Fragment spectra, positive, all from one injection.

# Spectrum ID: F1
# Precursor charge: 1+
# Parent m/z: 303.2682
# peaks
79.0544[22] <C6H7+>
81.0335[100] <C5H5O+>
81.0695[44] <C6H9+>
83.0854[30] <C6H11+>
95.0857[37] <C7H11+>
97.1014[20] <C7H13+>
119.0846[24] <C9H11+>
121.1001[25] <C9H13+>
133.0999[25]
303.2688[63] <precursor>
END
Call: Composition C21H35O+; not identified further. It comes off at 358 s.
Chance of each structure for C21H34O [M+H]+: 2-[(8Z,11Z)-heptadeca-8,11-dienyl]furan, CCCCCC=CCC=CCCCCCCCc1ccco1 (0.11) | something else (0.89)

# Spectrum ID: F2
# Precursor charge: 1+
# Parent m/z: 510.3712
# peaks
81.0710[6]
109.1011[8] <C8H13+>
123.1162[6] <C9H15+>
135.1151[8]
142.0262[100] <C2H9NO4P+>
147.1164[16] <C11H15+>
161.1324[14] <C12H17+>
175.1476[8] <C13H19+>
369.3507[63] <C27H45+ from *C1CCC2(C)C(=CCC3C2CCC2(C)C(C(C)CCCC(C)C)CCC32)C1>
370.3538[17]
END
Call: Level 2: C29H52NO4P | [M+H]+ | CC(C)CCCC(C)C1CCC2C3CC=C4CC(OP(=O)(O)OCCN)CCC4(C)C3CCC12C. It comes off at 370 s.

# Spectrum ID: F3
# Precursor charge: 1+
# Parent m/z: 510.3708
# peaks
81.0706[6] <C6H9+>
95.0847[7] <C7H11+>
109.1001[9] <C8H13+>
121.1020[6]
142.0263[100] <C2H9NO4P+>
147.1163[12] <C11H15+>
161.1313[14] <C12H17+>
175.1478[6] <C13H19+>
369.3500[70] <C27H45+ from *C1CCC2(C)C(=CCC3C2CCC2(C)C(C(C)CCCC(C)C)CCC32)C1>
370.3559[13]
END
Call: C29H52NO4P, [M+H]+, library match (level 2). SMILES CC(C)CCCC(C)C1CCC2C3CC=C4CC(OP(=O)(O)OCCN)CCC4(C)C3CCC12C No standard was run, so an isomer is possible. It comes off at 372 s.

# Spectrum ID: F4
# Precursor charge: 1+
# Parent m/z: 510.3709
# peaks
133.1004[6] <C10H13+>
135.1177[8]
142.0257[100] <C2H9NO4P+>
147.1169[15] <C11H15+>
161.1329[9] <C12H17+>
175.1499[8]
199.1703[5]
227.1993[7]
369.3516[58] <C27H45+ from *C1CCC2(C)C(=CCC3C2CCC2(C)C(C(C)CCCC(C)C)CCC32)C1>
370.3539[17]
END
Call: Level 2: C29H52NO4P | [M+H]+ | CC(C)CCCC(C)C1CCC2C3CC=C4CC(OP(=O)(O)OCCN)CCC4(C)C3CCC12C No standard was run, so an isomer is possible. It comes off at 373 s.

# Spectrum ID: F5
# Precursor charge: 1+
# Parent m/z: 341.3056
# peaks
79.0542[10] <C6H7+>
81.0698[51] <C6H9+>
83.0870[24]
85.1007[17] <C6H13+>
95.0858[100] <C7H11+>
97.1006[31] <C7H13+>
109.1006[65] <C8H13+>
111.1167[22] <C8H15+>
123.1163[19] <C9H15+>
281.2800[29]
END
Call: Composition C21H41O3+; not identified further. It comes off at 376 s.

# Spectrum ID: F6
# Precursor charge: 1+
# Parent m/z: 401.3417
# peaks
95.0852[18] <C7H11+>
133.1024[10]
145.1000[10] <C11H13+>
147.1166[10] <C11H15+>
175.1108[9] <C12H15O+>
271.2043[9] <C19H27O+>
365.3214[9]
383.3295[47] <C27H43O+ (loss of H2O)>
384.3319[13]
401.3409[100] <precursor>
END
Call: Composition C27H45O2+; not identified further. Likely class: Steroids and steroid derivatives. It comes off at 421 s.
Chance of each structure for C27H44O2 [M+H]+: alfacalcidol, C=C1C(=CC=C2CCCC3(C)C2CCC3C(C)CCCC(C)C)CC(O)CC1O (0.25) | 7-Dehydrocholesterol 5,6-oxide, CC(C)CCCC(C)C1CCC2C3=CC4OC45CC(O)CCC5(C)C3CCC21C (0.08) | 7-Oxocholesterol, CC(C)CCCC(C)C1CCC2C3C(=O)C=C4CC(O)CCC4(C)C3CCC12C (0.08) | Calcidiol, C=C1CCC(O)CC1=CC=C1CCCC2(C)C1CCC2C(C)CCCC(C)(C)O (0.03) | something else (0.56)

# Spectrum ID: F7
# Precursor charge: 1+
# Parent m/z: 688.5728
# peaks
252.2692[17]
256.2646[16]
266.2841[9] <C18H36N+>
270.2803[20]
284.2939[11] <C18H38NO+>
508.5088[58] <C33H66NO2+>
509.5131[16]
526.5195[100] <C33H68NO3+>
527.5251[29]
685.4859[14]
END
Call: Ion C39H78NO8+, likely [M+H]+ of C39H77NO8; structure open. It comes off at 434 s.

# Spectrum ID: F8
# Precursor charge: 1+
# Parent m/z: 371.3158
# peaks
83.0494[6]
101.0595[23] <C5H9O2+>
111.0440[26] <C6H7O2+>
113.1332[4]
129.0542[100] <C6H9O3+>
130.0574[6]
147.0650[79] <C6H11O4+>
148.0674[5]
END
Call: [M+H]+ of Di(2-ethylhexyl) adipate (C22H42O4); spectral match. C(CC)CC(CC)COC(=O)CCCCC(=O)OCC(CC)CCCC Stereochemistry is not determined. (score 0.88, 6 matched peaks). It comes off at 439 s.

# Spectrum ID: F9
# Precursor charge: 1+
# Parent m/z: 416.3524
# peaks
80.0493[4] <C5H6N+>
83.0859[3] <C6H11+>
94.0641[2] <C6H8N+>
136.1108[3] <C9H14N+>
148.1120[6] <C10H14N+>
150.1284[5] <C10H16N+>
194.1181[13] <C11H16NO2+>
314.2890[2]
370.3521[6]
416.3527[100] <precursor>
END
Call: Composition C27H46NO2+; not identified further. It comes off at 461 s.

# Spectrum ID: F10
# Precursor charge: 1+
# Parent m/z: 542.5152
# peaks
81.0703[9] <C6H9+>
95.0861[7] <C7H11+>
252.2690[21] <C17H34N+>
270.2805[33]
288.2886[8] <C17H38NO2+>
506.4938[14]
522.4897[23]
524.5038[100] <C33H66NO3+ (loss of H2O)>
525.5066[27]
542.5159[53] <precursor>
END
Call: Ion C33H68NO4+, likely [M+H]+ of C33H67NO4; structure open. Likely class: Sphingolipids. It comes off at 482 s.

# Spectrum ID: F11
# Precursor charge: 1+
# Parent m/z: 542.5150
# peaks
81.0694[7] <C6H9+>
240.2648[6]
252.2690[15] <C17H34N+>
254.2485[8]
270.2767[28]
506.4944[13]
524.5040[100] <C33H66NO3+ (loss of H2O)>
525.5078[21]
526.5065[7]
542.5145[47] <precursor>
END
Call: Ion C33H68NO4+, likely [M+H]+ of C33H67NO4; structure open. It comes off at 484 s.

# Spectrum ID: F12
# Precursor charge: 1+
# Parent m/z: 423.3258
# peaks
81.0701[40] <C6H9+>
95.0850[17] <C7H11+>
109.1011[11] <C8H13+>
137.1316[18] <C10H17+>
165.0905[100] <C10H13O2+>
166.0959[9]
203.1070[12] <C13H15O2+>
205.1231[24]
231.1365[10] <C15H19O2+>
423.3274[13] <precursor>
END
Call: Composition C29H43O2+; not identified further. Likely class: Prenol lipids. It comes off at 485 s.
Chance of each structure: Vatiquinone, CC(C)=CCCC(C)=CCCC(C)=CCCC(C)(O)CCC1=C(C)C(=O)C(C)=C(C)C1=O as [M+H-H2O]+ (0.30) | CC(C)=CCCC(C)=CC=CC(C)=CCCC1(C)CCc2c(C)c(O)c(C)c(C)c2O1 as [M+H]+ (0.10) | something else (0.60)

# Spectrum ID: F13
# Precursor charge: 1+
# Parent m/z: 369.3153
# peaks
79.0565[5]
97.0650[28] <C6H9O+>
97.1010[76] <C7H13+>
98.1045[9]
109.0642[39] <C7H9O+>
110.0675[5]
121.1018[4] <C9H13+>
123.0799[14] <C8H11O+>
243.1747[5] <C17H23O+>
369.3149[100] <precursor>
END
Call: Ion C26H41O+, likely [M+H]+ of C26H40O; structure open. Likely class: Steroids and steroid derivatives. It comes off at 485 s.
Chance of each structure for C26H40O [M+H]+: 26,27-Dinorergosta-4,22-dien-3-one, CC(C)C=CC(C)C1CCC2C3CCC4=CC(=O)CCC4(C)C3CCC12C (0.31) | C=CCCCC(C)C1CCC2C3CCC4=CC(=O)CCC4(C)C3CCC12C (0.06) | something else (0.63)

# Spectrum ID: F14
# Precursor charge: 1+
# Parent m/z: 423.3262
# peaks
81.0694[39] <C6H9+>
95.0848[17] <C7H11+>
109.1004[17] <C8H13+>
137.0961[12] <C9H13O+>
137.1323[15] <C10H17+>
164.0821[15] <C10H12O2+•>
165.0904[100] <C10H13O2+>
191.1056[13] <C12H15O2+>
205.1183[19]
423.3260[13] <precursor>
END
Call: Composition C29H43O2+; not identified further. Likely class: Prenol lipids. It comes off at 486 s.
Chance of each structure: Vatiquinone, CC(C)=CCCC(C)=CCCC(C)=CCCC(C)(O)CCC1=C(C)C(=O)C(C)=C(C)C1=O as [M+H-H2O]+ (0.30) | CC(C)=CCCC(C)=CC=CC(C)=CCCC1(C)CCc2c(C)c(O)c(C)c(C)c2O1 as [M+H]+ (0.10) | something else (0.60)

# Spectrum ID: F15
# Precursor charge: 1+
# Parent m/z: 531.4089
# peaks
85.1009[13] <C6H13+>
97.1005[8] <C7H13+>
105.0002[100] <C3H5O2S+>
111.1163[8] <C8H15+>
123.0109[22] <C3H7O3S+>
273.1876[13] <C15H29O2S+>
291.1968[8]
345.2097[28] <C18H33O4S+>
510.4884[7]
531.4069[22] <precursor>
END
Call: Level 2: C30H58O5S | [M+H]+ | CCCCCCCCCCCCOC(=O)CCSCCC(=O)OCCCCCCC(O)CCCCC Chain, branch and double-bond positions are not determined. Compound class: Organic acids and derivatives > Carboxylic acids and derivatives. It comes off at 488 s.

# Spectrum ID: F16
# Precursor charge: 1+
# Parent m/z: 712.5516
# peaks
145.1014[25] <C11H13+>
149.1320[14] <C11H17+>
199.1482[14] <C15H19+>
309.2575[37] <C23H33+>
337.2525[24] <C24H33O+>
355.2625[53] <C24H35O2+>
356.2654[14]
430.2952[100] <C26H40NO4+>
431.2981[23]
712.5497[14] <precursor>
END
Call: Ion C44H74NO6+, likely [M+H]+ of C44H73NO6; structure open. Likely class: Steroids and steroid derivatives. It comes off at 489 s.
Chance of each structure for C44H73NO6 [M+H]+: CCCCCCCCC=CCCCCCCCC(=O)OC1CCC2(C)C(CCC3C2CC(=O)C2(C)C(C(C)CCC(=O)NCC(=O)O)CCC32)C1 (in silico) (0.16) | something else (0.84)

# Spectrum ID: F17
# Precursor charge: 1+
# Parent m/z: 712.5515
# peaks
145.1006[19] <C11H13+>
199.1474[12] <C15H19+>
309.2578[36] <C23H33+>
337.2523[26] <C24H33O+>
355.2628[67] <C24H35O2+>
356.2660[14]
412.2842[14] <C26H38NO3+>
430.2943[100] <C26H40NO4+>
431.2981[32]
712.5504[15] <precursor>
END
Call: Ion C44H74NO6+, likely [M+H]+ of C44H73NO6; structure open. It comes off at 491 s.
Chance of each structure for C44H73NO6 [M+H]+: CCCCCCCCC=CCCCCCCCC(=O)OC1CCC2(C)C(CCC3C2CC(=O)C2(C)C(C(C)CCC(=O)NCC(=O)O)CCC32)C1 (in silico) (0.16) | something else (0.84)

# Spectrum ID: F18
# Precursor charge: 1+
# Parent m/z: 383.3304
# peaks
81.0701[5] <C6H9+>
95.0848[4] <C7H11+>
97.0643[38] <C6H9O+>
107.0855[3] <C8H11+>
109.0644[42] <C7H9O+>
109.1007[4] <C8H13+>
123.0809[8] <C8H11O+>
123.1166[6] <C9H15+>
135.1160[4] <C10H15+>
383.3305[100] <precursor>
END
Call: Composition C27H43O+; not identified further. Likely class: Steroids and steroid derivatives. It comes off at 493 s.
Chance of each structure for C27H42O [M+H]+: CC(C)=CCCC(C)C1CCC2C3CC=C4CC(=O)CCC4(C)C3CCC12C (0.30) | CCC(C)C=CC(C)C1CCC2C3CCC4=CC(=O)CCC4(C)C3CCC12C (0.06) | something else (0.64)

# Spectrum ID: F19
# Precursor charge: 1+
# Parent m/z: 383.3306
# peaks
95.0863[4]
97.0649[36] <C6H9O+>
98.0699[4]
109.0640[50] <C7H9O+>
109.1000[4] <C8H13+>
123.0803[6] <C8H11O+>
123.1165[4] <C9H15+>
133.1017[4] <C10H13+>
365.3170[5]
383.3301[100] <precursor>
END
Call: Composition C27H43O+; not identified further. It comes off at 494 s.
Chance of each structure for C27H42O [M+H]+: CC(C)=CCCC(C)C1CCC2C3CC=C4CC(=O)CCC4(C)C3CCC12C (0.30) | CCC(C)C=CC(C)C1CCC2C3CCC4=CC(=O)CCC4(C)C3CCC12C (0.06) | something else (0.64)

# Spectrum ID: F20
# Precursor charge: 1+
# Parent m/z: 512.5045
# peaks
95.0848[9] <C7H11+>
227.1992[20] <C14H27O2+>
242.2480[26] <C15H32NO+>
252.2675[20] <C17H34N+>
270.2791[41] <C17H36NO+>
271.2843[6]
288.2910[11]
494.4926[100] <C32H64NO2+ (loss of H2O)>
495.4967[30]
512.5031[28] <precursor>
END
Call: Ion C32H66NO3+, likely [M+H]+ of C32H65NO3; structure open. Likely class: Sphingolipids. It comes off at 499 s.

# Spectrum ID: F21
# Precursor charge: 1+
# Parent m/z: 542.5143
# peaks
83.0853[5] <C6H11+>
240.2687[8] <C16H34N+>
252.2690[20] <C17H34N+>
270.2786[25] <C17H36NO+>
272.2591[11]
506.4907[10] <C33H64NO2+ (loss of 2 H2O)>
524.5029[100] <C33H66NO3+ (loss of H2O)>
525.5057[29]
526.5148[5]
542.5150[27] <precursor>
END
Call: Ion C33H68NO4+, likely [M+H]+ of C33H67NO4; structure open. It comes off at 500 s.

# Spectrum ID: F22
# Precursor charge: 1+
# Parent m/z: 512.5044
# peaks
95.0860[6] <C7H11+>
240.2682[5] <C16H34N+>
242.2481[19] <C15H32NO+>
252.2683[20] <C17H34N+>
270.2791[39] <C17H36NO+>
288.2891[14] <C17H38NO2+>
476.4802[6] <C32H62NO+ (loss of 2 H2O)>
494.4935[100] <C32H64NO2+ (loss of H2O)>
495.4960[28]
512.5032[35] <precursor>
END
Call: Ion C32H66NO3+, likely [M+H]+ of C32H65NO3; structure open. Likely class: Sphingolipids. It comes off at 501 s.

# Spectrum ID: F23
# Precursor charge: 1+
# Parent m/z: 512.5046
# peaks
240.2684[6] <C16H34N+>
242.2472[22] <C15H32NO+>
252.2681[21] <C17H34N+>
270.2792[38] <C17H36NO+>
271.2836[7]
288.2894[13] <C17H38NO2+>
476.4825[5] <C32H62NO+ (loss of 2 H2O)>
494.4931[100] <C32H64NO2+ (loss of H2O)>
495.4964[27]
512.5036[35] <precursor>
END
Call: Ion C32H66NO3+, likely [M+H]+ of C32H65NO3; structure open. Likely class: Sphingolipids. It comes off at 502 s.

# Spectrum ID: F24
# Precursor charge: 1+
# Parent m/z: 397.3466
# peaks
81.0702[4] <C6H9+>
95.0849[5] <C7H11+>
97.0645[32] <C6H9O+>
97.1006[3] <C7H13+>
109.0644[41] <C7H9O+>
123.0802[8] <C8H11O+>
135.1166[3] <C10H15+>
149.1316[3] <C11H17+>
313.2514[5] <C22H33O+ (loss of C6H12)>
397.3464[100] <precursor>
END
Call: Ion C28H45O+, likely [M+H]+ of C28H44O; structure open. Likely class: Steroids and steroid derivatives. It comes off at 507 s.
Chance of each structure for C28H44O [M+H]+: Ergosta-4,24(28)-dien-3-one, C=C(CCC(C)C1CCC2C3CCC4=CC(=O)CCC4(C)C3CCC12C)C(C)C (0.30) | CCC(C=CCC1CCC2C3CCC4=CC(=O)CCC4(C)C3CCC12C)C(C)C (0.04) | something else (0.66)

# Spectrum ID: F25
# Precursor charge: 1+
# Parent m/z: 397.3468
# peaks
79.0545[4] <C6H7+>
81.0695[3] <C6H9+>
95.0860[4] <C7H11+>
97.0650[27] <C6H9O+>
109.0646[36] <C7H9O+>
121.1012[4] <C9H13+>
123.0797[8] <C8H11O+>
299.2363[4] <C21H31O+ (loss of C7H14)>
313.2518[6] <C22H33O+ (loss of C6H12)>
397.3465[100] <precursor>
END
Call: Ion C28H45O+, likely [M+H]+ of C28H44O; structure open. Likely class: Steroids and steroid derivatives. It comes off at 508 s.
Chance of each structure for C28H44O [M+H]+: Ergosta-4,24(28)-dien-3-one, C=C(CCC(C)C1CCC2C3CCC4=CC(=O)CCC4(C)C3CCC12C)C(C)C (0.30) | CCC(C=CCC1CCC2C3CCC4=CC(=O)CCC4(C)C3CCC12C)C(C)C (0.04) | something else (0.66)

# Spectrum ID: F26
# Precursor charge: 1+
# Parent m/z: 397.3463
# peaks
81.0686[4]
95.0853[5] <C7H11+>
97.0649[33] <C6H9O+>
97.1008[4] <C7H13+>
109.0643[41] <C7H9O+>
109.1010[3] <C8H13+>
123.0812[6]
133.1016[4] <C10H13+>
313.2514[5] <C22H33O+ (loss of C6H12)>
397.3464[100] <precursor>
END
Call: Ion C28H45O+, likely [M+H]+ of C28H44O; structure open. Likely class: Steroids and steroid derivatives. It comes off at 509 s.
Chance of each structure for C28H44O [M+H]+: Ergosta-4,24(28)-dien-3-one, C=C(CCC(C)C1CCC2C3CCC4=CC(=O)CCC4(C)C3CCC12C)C(C)C (0.30) | CCC(C=CCC1CCC2C3CCC4=CC(=O)CCC4(C)C3CCC12C)C(C)C (0.04) | something else (0.66)

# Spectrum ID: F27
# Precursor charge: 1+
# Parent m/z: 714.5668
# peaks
145.1014[5] <C11H13+>
147.1167[4] <C11H15+>
158.0809[7] <C7H12NO3+>
161.1324[5] <C12H17+>
215.1783[7] <C16H23+>
229.1586[6] <C16H21O+>
321.2578[5] <C24H33+>
339.2672[17] <C24H35O+>
414.3006[100] <C26H40NO3+>
415.3020[25]
END
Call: Ion C44H76NO6+, likely [M+H]+ of C44H75NO6; structure open. Likely class: Steroids and steroid derivatives. It comes off at 511 s.
Chance of each structure for C44H75NO6 [M+H]+: CCCCCCCCC=CCCCCCCCC(=O)OC1CCC2(C)C(CCC3C2CC(O)C2(C)C(C(C)CCC(=O)NCC(=O)O)CCC32)C1 (in silico) (0.10) | CCCCCCCCC=CCCCCCCCC(=O)OC1CC2C(CCC3CC(O)CCC32C)C2CCC(C(C)CCC(=O)NCC(=O)O)C12C (in silico) (0.03) | something else (0.87)

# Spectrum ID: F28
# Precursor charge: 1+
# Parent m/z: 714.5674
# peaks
145.1005[22] <C11H13+>
159.1163[13] <C12H15+>
199.1477[13] <C15H19+>
309.2574[48] <C23H33+>
310.2614[14]
337.2521[23] <C24H33O+>
355.2635[53] <C24H35O2+>
430.2953[100] <C26H40NO4+>
431.2960[23]
714.5663[24] <precursor>
END
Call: Ion C44H76NO6+, likely [M+H]+ of C44H75NO6; structure open. Likely class: Steroids and steroid derivatives. It comes off at 526 s.
Chance of each structure for C44H75NO6 [M+H]+: CCCCCCCCCCCCCCCCCC(=O)OC1CCC2(C)C(CCC3C2CC(=O)C2(C)C(C(C)CCC(=O)NCC(=O)O)CCC32)C1 (in silico) (0.19) | something else (0.81)

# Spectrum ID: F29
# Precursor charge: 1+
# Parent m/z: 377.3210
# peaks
81.0694[11] <C6H9+>
83.0853[20] <C6H11+>
125.1322[45] <C9H17+>
157.1008[53] <C12H13+>
181.0991[11]
237.1630[13] <C18H21+>
251.1795[28] <C19H23+>
252.1852[17]
253.1940[22] <C19H25+>
377.3185[100] <precursor>
END
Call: Composition C28H41+; not identified further. Likely class: Steroids and steroid derivatives. It comes off at 526 s.

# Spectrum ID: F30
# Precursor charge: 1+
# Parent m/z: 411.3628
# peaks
83.0850[6] <C6H11+>
95.0847[7] <C7H11+>
97.0643[35] <C6H9O+>
109.0639[37] <C7H9O+>
121.1027[5]
123.0794[5] <C8H11O+>
133.1010[7] <C10H13+>
299.2363[5] <C21H31O+>
313.2512[4] <C22H33O+ (loss of C7H14)>
411.3622[100] <precursor>
END
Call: Ion C29H47O+, likely [M+H]+ of C29H46O; structure open. Likely class: Steroids and steroid derivatives. It comes off at 528 s.
Chance of each structure for C29H46O [M+H]+: Stigmasta-4,22-dien-3-one, CCC(C=CC(C)C1CCC2C3CCC4=CC(=O)CCC4(C)C3CCC12C)C(C)C (0.21) | C=C(CCC(C)C1CCC2C3CCC4=CC(=O)CCC4(C)C3CCC12C)C(C)CC (0.03) | something else (0.76)

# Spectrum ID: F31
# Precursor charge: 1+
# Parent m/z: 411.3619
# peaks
81.0701[6] <C6H9+>
83.0850[4] <C6H11+>
97.0645[25] <C6H9O+>
97.1005[4] <C7H13+>
109.0645[31] <C7H9O+>
123.0799[6] <C8H11O+>
123.1162[5] <C9H15+>
299.2380[5]
313.2523[9] <C22H33O+ (loss of C7H14)>
411.3625[100] <precursor>
END
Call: Ion C29H47O+, likely [M+H]+ of C29H46O; structure open. It comes off at 529 s.
Chance of each structure for C29H46O [M+H]+: Stigmasta-4,22-dien-3-one, CCC(C=CC(C)C1CCC2C3CCC4=CC(=O)CCC4(C)C3CCC12C)C(C)C (0.21) | C=C(CCC(C)C1CCC2C3CCC4=CC(=O)CCC4(C)C3CCC12C)C(C)CC (0.03) | something else (0.76)

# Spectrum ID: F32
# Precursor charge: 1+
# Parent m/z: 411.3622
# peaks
81.0691[7] <C6H9+>
95.0843[6]
97.0649[37] <C6H9O+>
109.0641[37] <C7H9O+>
109.1008[5] <C8H13+>
123.0808[11] <C8H11O+>
163.1110[4] <C11H15O+>
299.2401[6]
313.2499[13]
411.3618[100] <precursor>
END
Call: Ion C29H47O+, likely [M+H]+ of C29H46O; structure open. Likely class: Steroids and steroid derivatives. It comes off at 530 s.
Chance of each structure for C29H46O [M+H]+: Stigmasta-4,22-dien-3-one, CCC(C=CC(C)C1CCC2C3CCC4=CC(=O)CCC4(C)C3CCC12C)C(C)C (0.21) | C=C(CCC(C)C1CCC2C3CCC4=CC(=O)CCC4(C)C3CCC12C)C(C)CC (0.03) | something else (0.76)

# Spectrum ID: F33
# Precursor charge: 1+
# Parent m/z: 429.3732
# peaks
93.0698[7] <C7H9+>
149.0954[15] <C10H13O+>
163.1113[15] <C11H15O+>
165.0905[64] <C10H13O2+>
166.0947[9]
191.1073[10]
205.1203[18]
386.3540[9] <C27H46O+•>
427.4000[16]
429.3710[100] <precursor>
END
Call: Composition C29H49O2+; not identified further. It comes off at 534 s.

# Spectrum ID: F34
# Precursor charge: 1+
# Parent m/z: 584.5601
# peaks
268.3017[7]
280.2994[26] <C19H38N+>
298.3091[35] <C19H40NO+>
299.3124[8]
524.5004[9]
548.5374[11] <C36H70NO2+ (loss of 2 H2O)>
566.5510[100] <C36H72NO3+ (loss of H2O)>
567.5540[41]
582.5511[7]
584.5620[80] <precursor>
END
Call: Ion C36H74NO4+, likely [M+H]+ of C36H73NO4; structure open. It comes off at 535 s.

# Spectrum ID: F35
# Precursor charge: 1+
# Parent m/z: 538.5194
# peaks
252.2668[19]
264.2688[100] <C18H34N+>
265.2724[13]
270.2787[28] <C17H36NO+>
282.2776[19] <C18H36NO+>
296.2955[17]
520.5089[94] <C34H66NO2+ (loss of H2O)>
521.5133[25]
522.5217[36]
538.5183[31] <precursor>
END
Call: Level 3: Cer 18:1;O2/16:0 | C34H67NO3 | [M+H]+. Double-bond positions are not determined. It comes off at 538 s.

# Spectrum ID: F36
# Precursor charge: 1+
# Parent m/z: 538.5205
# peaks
252.2681[28] <C17H34N+>
264.2676[100] <C18H34N+>
270.2790[57] <C17H36NO+>
296.2953[15]
298.3129[13]
520.5083[96] <C34H66NO2+ (loss of H2O)>
521.5114[36]
522.5242[92]
523.5299[26]
538.5171[39] <precursor>
END
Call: [M+H]+ of Cer 18:1;O2/16:0, C34H67NO3 (rule-based lipid annotation). It comes off at 539 s.

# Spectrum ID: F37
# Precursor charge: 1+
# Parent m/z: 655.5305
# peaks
121.1003[16] <C9H13+>
145.1006[25] <C11H13+>
147.1142[17]
201.1629[15] <C15H21+>
309.2596[26]
337.2508[22]
355.2615[100] <C24H35O2+>
356.2646[31]
357.2796[60]
358.2401[17]
END
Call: Ion C42H71O5+, likely [M+H]+ of C42H70O5; structure open. Likely class: Steroids and steroid derivatives. It comes off at 545 s.
Chance of each structure for C42H70O5 [M+H]+: 12-keto lithocholic acid-oleic acid, CCCCCCCCC=CCCCCCCCC(=O)OC1CCC2(C)C(CCC3C2CC(=O)C2(C)C(C(C)CCC(=O)O)CCC32)C1 (in silico) (0.19) | something else (0.81)

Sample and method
Sample origin: Homo sapiens
MS platform: maXis
Extract: 90% ethanol-water
Material: feces (swab extract)
Data set: AMG Veg 500 09222016
Tags: fecal, American Gut, plant eaters
